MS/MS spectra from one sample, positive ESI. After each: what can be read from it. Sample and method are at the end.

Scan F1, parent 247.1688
81.070 (25) C6H9+
105.070 (37) C8H9+
119.086 (44) C9H11+
124.087 (36)
133.101 (26) C10H13+
145.101 (21) C11H13+
147.117 (45) C11H15+
187.148 (53) C14H19+ (C2H4O2 lost)
211.148 (29) C16H19+ (2 H2O lost)
247.169 (100) C16H23O2+ precursor
ID: Ion formula C16H23O2+; adduct and structure open. Observed at 5.1 min.

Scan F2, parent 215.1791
95.086 (7) C7H11+
105.070 (12) C8H9+
107.086 (10) C8H11+
119.086 (13) C9H11+ (C7H12 lost)
121.101 (11) C9H13+ (C7H10 lost)
133.101 (17) C10H13+ (C6H10 lost)
145.101 (11) C11H13+ (C5H10 lost)
159.117 (13) C12H15+ (C4H8 lost)
173.133 (8) C13H17+ (C3H6 lost)
215.180 (100) C16H23+ precursor
ID: Ion formula C16H23+; adduct and structure open. May be an in-source fragment. Observed at 5.1 min.

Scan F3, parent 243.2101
81.071 (12) C6H9+
95.086 (13) C7H11+
121.101 (9) C9H13+
133.101 (11) C10H13+
135.117 (13) C10H15+
147.117 (17) C11H15+ (C7H12 lost)
149.133 (11) C11H17+ (C7H10 lost)
161.133 (10) C12H17+ (C6H10 lost)
187.148 (13) C14H19+ (C4H8 lost)
243.211 (100) C18H27+ precursor
ID: Ion formula C18H27+; adduct and structure open. Observed at 5.1 min.

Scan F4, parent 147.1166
67.055 (6) C5H7+ (C6H8 lost)
69.071 (4) C5H9+ (C6H6 lost)
79.055 (5) C6H7+ (C5H8 lost)
81.070 (6) C6H9+ (C5H6 lost)
91.055 (27) C7H7+ (C4H8 lost)
93.070 (4) C7H9+ (C4H6 lost)
105.070 (56) C8H9+ (C3H6 lost)
119.086 (44) C9H11+ (C2H4 lost)
124.015 (7)
147.117 (100) C11H15+ precursor
ID: Ion formula C11H15+; adduct and structure open. Observed at 5.1 min.

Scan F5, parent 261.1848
95.086 (23) C7H11+
105.070 (22) C8H9+
107.086 (22) C8H11+
119.086 (44) C9H11+
133.101 (30) C10H13+
147.117 (31) C11H15+
161.133 (33) C12H17+
201.164 (34) C15H21+ (C2H4O2 lost)
243.174 (23) C17H23O+ (H2O lost)
261.185 (100) C17H25O2+ precursor
ID: Ion formula C17H25O2+; adduct and structure open. Observed at 5.1 min.

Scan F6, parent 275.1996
95.086 (27) C7H11+
107.086 (17) C8H11+
119.086 (17) C9H11+
121.101 (16) C9H13+
133.101 (25) C10H13+
135.117 (29) C10H15+
147.117 (21) C11H15+
161.132 (21) C12H17+
239.179 (16) C18H23+ (2 H2O lost)
275.200 (100) C18H27O2+ precursor
ID: Ion formula C18H27O2+; adduct and structure open. Observed at 5.1 min.

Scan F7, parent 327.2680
107.086 (16) C8H11+
121.101 (9) C9H13+
145.101 (9) C11H13+
147.117 (17) C11H15+
149.132 (12) C11H17+
161.132 (17) C12H17+
201.164 (16) C15H21+
215.179 (100) C16H23+
309.257 (31) C23H33+ (H2O lost)
327.268 (79) C23H35O+ precursor
ID: Ion formula C23H35O+; adduct and structure open. Observed at 5.1 min.

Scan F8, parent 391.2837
107.086 (23) C8H11+
121.101 (22) C9H13+
147.117 (23) C11H15+
161.133 (18) C12H17+
215.180 (69) C16H23+
309.257 (33) C23H33+ (CH6O4 lost)
327.268 (100) C23H35O+ (CH2O2 + H2O lost)
337.253 (20) C24H33O+ (3 H2O lost)
355.263 (56) C24H35O2+ (2 H2O lost)
373.274 (45) C24H37O3+ (H2O lost)
ID: 12-Ketolithocholic acid, C24H38O4, [M+H]+, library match (level 2). SMILES CC(CCC(=O)O)C1CCC2C3CCC4CC(O)CCC4(C)C3CC(=O)C12C. Belongs to Steroids and steroid derivatives. Observed at 5.1 min.

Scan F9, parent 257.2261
81.070 (12) C6H9+
95.086 (24) C7H11+
109.102 (15) C8H13+
121.101 (12) C9H13+
135.117 (16) C10H15+
147.117 (27) C11H15+
149.133 (15) C11H17+
161.132 (23) C12H17+ (C7H12 lost)
175.148 (23) C13H19+ (C6H10 lost)
257.226 (100) C19H29+ precursor
ID: Ion formula C19H29+; adduct and structure open. Observed at 5.1 min.
Chance of each structure: Androstane-3,17-diol, CC12CCC3C(CCC4CC(O)CCC43C)C1CCC2O as [M+H-2H2O]+: 17% | CC12CCCC1C1CC=C3CC(O)CCC3(C)C1CC2 as [M+H-H2O]+: 9% | CC12CCCC=C1CCC1C2CCC2(C)C(O)CCC12 as [M+H-H2O]+: 9% | not listed: 65%

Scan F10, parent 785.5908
81.070 (26) C6H9+
135.117 (14) C10H15+
149.133 (7) C11H17+
161.132 (22) C12H17+
175.148 (8) C13H19+
189.163 (7) C14H21+
221.154 (11) C14H21O2+
275.201 (7) C18H27O2+
357.279 (100) C24H37O2+
358.282 (12)
ID: Ion formula C48H81O8+; adduct and structure open. Class: Steroids and steroid derivatives. Observed at 5.1 min.
Chance of each structure for C24H40O4 [2M+H]+: Hyodeoxycholic acid, CC(CCC(=O)O)C1CCC2C3CC(O)C4CC(O)CCC4(C)C3CCC12C: 30% | ChenoDeoxyCholic acid, CC(CCC(=O)O)C1CCC2C3C(O)CC4CC(O)CCC4(C)C3CCC12C: 12% | CC(CCC(=O)O)C1CCC2C3CCC4CC(O)CCC4(C)C3C(O)CC12C: 4% | not listed: 54%

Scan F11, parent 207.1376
93.070 (10) C7H9+
105.070 (16) C8H9+
107.086 (10) C8H11+
119.086 (20) C9H11+ (C4H8O2 lost)
133.101 (8) C10H13+ (C3H6O2 lost)
145.101 (10) C11H13+ (C2H6O2 lost)
147.117 (100) C11H15+ (C2H4O2 lost)
161.133 (11) C12H17+ (CH2O2 lost)
189.127 (17) C13H17O+ (H2O lost)
207.138 (18) C13H19O2+ precursor
ID: Ion formula C13H19O2+; adduct and structure open. Observed at 5.1 min.

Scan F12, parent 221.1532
81.070 (19) C6H9+
93.070 (18) C7H9+
105.070 (16) C8H9+
107.086 (41) C8H11+
119.086 (17) C9H11+
159.117 (18) C12H15+ (C2H6O2 lost)
161.133 (100) C12H17+ (C2H4O2 lost)
185.133 (22) C14H17+ (2 H2O lost)
203.143 (31) C14H19O+ (H2O lost)
221.154 (50) C14H21O2+ precursor
ID: Likely formula C14H20O2 ([M+H]+, ion C14H21O2+). Observed at 5.1 min.

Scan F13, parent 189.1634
81.071 (16) C6H9+
93.070 (14) C7H9+ (C7H12 lost)
95.086 (25) C7H11+ (C7H10 lost)
105.070 (7) C8H9+ (C6H12 lost)
107.086 (24) C8H11+ (C6H10 lost)
109.102 (8) C8H13+ (C6H8 lost)
119.086 (9) C9H11+ (C5H10 lost)
133.101 (24) C10H13+ (C4H8 lost)
147.117 (13) C11H15+ (C3H6 lost)
189.164 (100) C14H21+ precursor
ID: Ion formula C14H21+; adduct and structure open. Observed at 5.1 min.

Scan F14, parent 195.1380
81.070 (32) C6H9+
93.070 (18) C7H9+
95.086 (15) C7H11+
107.086 (21) C8H11+ (C4H8O2 lost)
135.044 (11)
135.117 (100) C10H15+ (C2H4O2 lost)
149.132 (10) C11H17+ (CH2O2 lost)
159.117 (11) C12H15+ (2 H2O lost)
177.127 (33) C12H17O+ (H2O lost)
195.138 (21) C12H19O2+ precursor
ID: Ion formula C12H19O2+; adduct and structure open. Class: Lactones. Observed at 5.1 min.

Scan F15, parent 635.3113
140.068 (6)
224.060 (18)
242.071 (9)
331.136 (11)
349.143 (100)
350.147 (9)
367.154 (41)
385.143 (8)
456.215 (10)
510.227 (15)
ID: Unknown. Observed at 5.2 min.

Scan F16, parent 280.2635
67.055 (6) C5H7+
81.071 (15) C6H9+
250.254 (11) C17H32N+ (CH2O lost)
278.248 (11)
280.264 (100) C18H34NO+ precursor
ID: Ion formula C18H34NO+; adduct and structure open. Observed at 5.2 min.

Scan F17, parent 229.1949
81.070 (9) C6H9+
95.086 (11) C7H11+
119.086 (13) C9H11+
121.101 (10) C9H13+
133.102 (11) C10H13+ (C7H12 lost)
135.117 (11) C10H15+ (C7H10 lost)
147.117 (12) C11H15+ (C6H10 lost)
159.117 (10) C12H15+ (C5H10 lost)
173.133 (12) C13H17+ (C4H8 lost)
229.195 (100) C17H25+ precursor
ID: Ion formula C17H25+; adduct and structure open. Observed at 5.2 min.

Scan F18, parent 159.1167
67.055 (3) C5H7+ (C7H8 lost)
81.070 (2) C6H9+ (C6H6 lost)
91.055 (2) C7H7+ (C5H8 lost)
105.070 (6) C8H9+ (C4H6 lost)
117.070 (11) C9H9+ (C3H6 lost)
119.086 (3) C9H11+ (C3H4 lost)
129.070 (3) C10H9+ (C2H6 lost)
131.086 (18) C10H11+ (C2H4 lost)
144.094 (12) C11H12+•
159.117 (100) C12H15+ precursor
ID: Ion formula C12H15+; adduct and structure open. Observed at 5.2 min.

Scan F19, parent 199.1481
74.097 (4)
91.055 (4) C7H7+
119.086 (5) C9H11+ (C6H8 lost)
129.070 (7) C10H9+ (C5H10 lost)
143.085 (16) C11H11+ (C4H8 lost)
145.101 (5) C11H13+ (C4H6 lost)
156.065 (3)
157.102 (25) C12H13+ (C3H6 lost)
171.117 (6) C13H15+ (C2H4 lost)
199.148 (100) C15H19+ precursor
ID: Ion formula C15H19+; adduct and structure open. Observed at 5.2 min.

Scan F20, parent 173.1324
91.055 (4) C7H7+ (C6H10 lost)
105.070 (4) C8H9+ (C5H8 lost)
117.070 (7) C9H9+ (C4H8 lost)
122.020 (9)
129.014 (4)
131.086 (32) C10H11+ (C3H6 lost)
145.101 (15) C11H13+ (C2H4 lost)
150.014 (10)
158.109 (9) C12H14+•
173.133 (100) C13H17+ precursor
ID: Ion formula C13H17+; adduct and structure open. Observed at 5.3 min.
Chance of each structure: 4,6,7-trimethyl-1,2,3,4-tetrahydronaphthalen-1-ol, Cc1cc2c(cc1C)C(O)CCC2C as [M+H-H2O]+: 5% | 2,2,4,7-tetramethyl-1,3-dihydroinden-1-ol, Cc1ccc(C)c2c1CC(C)(C)C2O as [M+H-H2O]+: 4% | 1,1,6-Trimethyl-1,2-dihydronaphthalene, Cc1ccc2c(c1)C=CCC2(C)C as [M+H]+: 3% | not listed: 88%

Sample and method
Organism or sample type: Rattus norvegicus
Instrument: Q Exactive
Sample: strain: Sprague Dawley; treatment: control diet; extract: methanol-water methanol-water (1:1); material: feces; sleep: ad libitum; time: time point 4; method: C18 reverse phase, positive mode, Q Exactive; latitude and longitude as deposited: 42.06 N, 87.67 W
Dataset: ONR Primary - Stool and Plasma
